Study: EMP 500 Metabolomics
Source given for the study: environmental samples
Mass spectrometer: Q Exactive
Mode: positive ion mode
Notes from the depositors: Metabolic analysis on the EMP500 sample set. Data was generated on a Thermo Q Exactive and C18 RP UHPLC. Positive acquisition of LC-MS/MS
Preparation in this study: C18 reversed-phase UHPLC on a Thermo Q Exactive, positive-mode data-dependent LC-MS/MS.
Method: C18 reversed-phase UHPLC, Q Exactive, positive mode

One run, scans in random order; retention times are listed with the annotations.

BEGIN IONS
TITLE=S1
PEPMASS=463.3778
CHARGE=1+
139.0754 999 C8H11O2+
127.0753 615 C7H11O2+
445.3676 396 C29H49O3+
463.3802 322 precursor
57.0703 307 C4H9+
85.1011 259 C6H13+
71.0857 250 C5H11+
347.3315 187 C24H43O+
177.0909 183 C11H13O2+
83.0856 94 C6H11+
417.3767 94
319.2998 91 C22H39O+
109.0649 91 C7H9O+
97.1012 88 C7H13+
125.0602 85 C7H9O2+
123.0804 78 C8H11O+
89.0597 77
109.1015 75 C8H13+
95.0854 74 C7H11+
107.0853 65 C8H11+
167.0704 62 C9H11O3+
399.3623 58 C28H47O+
END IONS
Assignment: The ion is C29H51O4+. It comes off at 6.2 min.

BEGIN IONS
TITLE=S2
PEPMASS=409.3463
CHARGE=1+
57.0703 999 C4H9+
156.1383 717
409.3488 345 precursor
95.0854 261 C7H11+
109.1012 240 C8H13+
175.1480 172 C13H19+
81.0699 168 C6H9+
149.1326 168 C11H17+
121.1013 159 C9H13+
219.1751 156 C15H23O+
177.1641 148 C13H21+
201.1628 142 C15H21+
100.0756 130
259.2054 130 C18H27O+
245.1900 121 C17H25O+
89.0597 120
107.0855 118 C8H11+
187.1481 117 C14H19+
161.1327 112 C12H17+
80.9480 110
123.1168 109 C9H15+
135.1170 105 C10H15+
END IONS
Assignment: The ion is C29H45O+. It comes off at 5.6 min.

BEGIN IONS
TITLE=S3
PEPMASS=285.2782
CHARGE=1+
95.0855 999 C7H11+
81.0700 744 C6H9+
109.1012 555 C8H13+
97.1012 430 C7H13+
89.0597 393
67.0546 386 C5H7+
83.0856 360 C6H11+
73.0287 342 C3H5O2+
69.0702 337 C5H9+
133.0858 248
71.0859 208 C5H11+
123.1167 187 C9H15+
55.0547 186 C4H7+
57.0704 179 C4H9+
239.1490 160
111.1169 127 C8H15+
71.0496 109 C4H7O+
99.0806 105 C6H11O+
135.1168 96 C10H15+
90.0629 93
137.1323 92 C10H17+
240.1527 88
END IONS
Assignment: The ion is C18H37O2+. It comes off at 4.6 min.

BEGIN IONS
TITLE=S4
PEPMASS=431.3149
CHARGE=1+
395.2944 999 C27H39O2+
271.2052 909 C19H27O+
413.3049 447 C27H41O3+
253.1948 404 C19H25+
377.2838 351 C27H37O+
161.1324 349 C12H17+
95.0855 327 C7H11+
231.1742 320
107.0855 280 C8H11+
147.1167 264 C11H15+
109.1011 236 C8H13+
159.1168 229 C12H15+
145.1011 224 C11H13+
297.2205 221
269.1895 215 C19H25O+
81.0700 204
133.1011 194 C10H13+
255.2104 190 C19H27+
121.1011 180 C9H13+
239.1793 176 C18H23+
257.1897 172 C18H25O+
141.0909 167
END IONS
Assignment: Level 3: related to the [M+H-2H2O]+ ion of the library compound, CC(CCC(O)CCO)C1CCC2C3C(O)CC4CC(O)CCC4(C)C3CC(O)C12C, with +CO (+27.9949 Da). Ion formula C27H43O4+. The scaffold is a hypothesis. It comes off at 4.6 min.

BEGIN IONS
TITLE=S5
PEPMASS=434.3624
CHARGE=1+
399.3257 999 C27H43O2+
257.2260 328 C19H29+
263.2001 215 C17H27O2+
189.1637 206 C14H21+
135.1167 174 C10H15+
147.1167 174 C11H15+
161.1324 171 C12H17+
243.2104 139 C18H27+
95.0855 137 C7H11+
97.1011 135 C7H13+
400.3291 134
175.1481 131 C13H19+
215.1795 125 C16H23+
81.0700 121 C6H9+
139.1116 118 C9H15O+
121.1011 113 C9H13+
107.0854 108 C8H11+
109.1011 105 C8H13+
133.1011 98 C10H13+
149.1324 94 C11H17+
289.2153 93 C19H29O2+
111.1168 92 C8H15+
END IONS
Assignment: The ion is C27H48NO3+. It comes off at 5.3 min.
Structure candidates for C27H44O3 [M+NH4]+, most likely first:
- 3-hydroxy-5-cholestenoic acid, CC(CCCC(C)C1CCC2C3CC=C4CC(O)CCC4(C)C3CCC12C)C(=O)O (0.30)
- other (0.70)

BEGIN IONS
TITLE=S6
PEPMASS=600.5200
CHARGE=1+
281.2469 999 C18H33O2+
95.0855 281 C7H11+
81.0700 238 C6H9+
109.1011 82 C8H13+
67.0546 78 C5H7+
123.1169 77 C9H15+
327.2528 76 C19H35O4+
165.1281 62 C11H17O+
263.2370 61 C18H31O+
85.0650 57 C5H9O+
183.1382 55 C11H19O2+
71.0854 49 C5H11+
269.7053 47
563.1964 46
241.9807 46
386.7338 44
147.1163 42 C11H15+
END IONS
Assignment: Level 4: C35H66O6 | [M+NH4]+. It comes off at 6.5 min.

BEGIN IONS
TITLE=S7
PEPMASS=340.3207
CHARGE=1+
102.0913 999 C5H12NO+
340.3208 470 precursor
84.0810 165 C5H10N+
80.9482 142
116.1070 108 C6H14NO+
87.0441 62 C4H7O2+
95.0850 47 C7H11+
89.0597 45
69.0702 40 C5H9+
71.0859 40
57.0705 39
73.0286 34
186.1506 29
82.9450 27
202.1065 26
102.0118 23
77.0775 23
62.0793 22
END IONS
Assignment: The ion is C21H42NO2+. It comes off at 5.7 min.

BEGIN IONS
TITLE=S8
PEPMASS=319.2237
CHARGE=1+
319.2240 999 precursor
89.0597 161
57.0703 155 C4H9+
71.0858 136 C5H11+
85.1013 83 C6H13+
151.0965 80
133.0859 37
81.0701 17 C6H9+
69.0701 9 C5H9+
95.0854 8 C7H11+
109.1010 7 C8H13+
107.0854 7 C8H11+
99.1168 7 C7H15+
83.0856 7 C6H11+
93.0701 6
135.1167 6
121.1013 6
255.1267 6
55.0548 5
END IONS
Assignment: The ion is C18H32NaO3+. This ion alone may not settle the call. It comes off at 4.7 min.
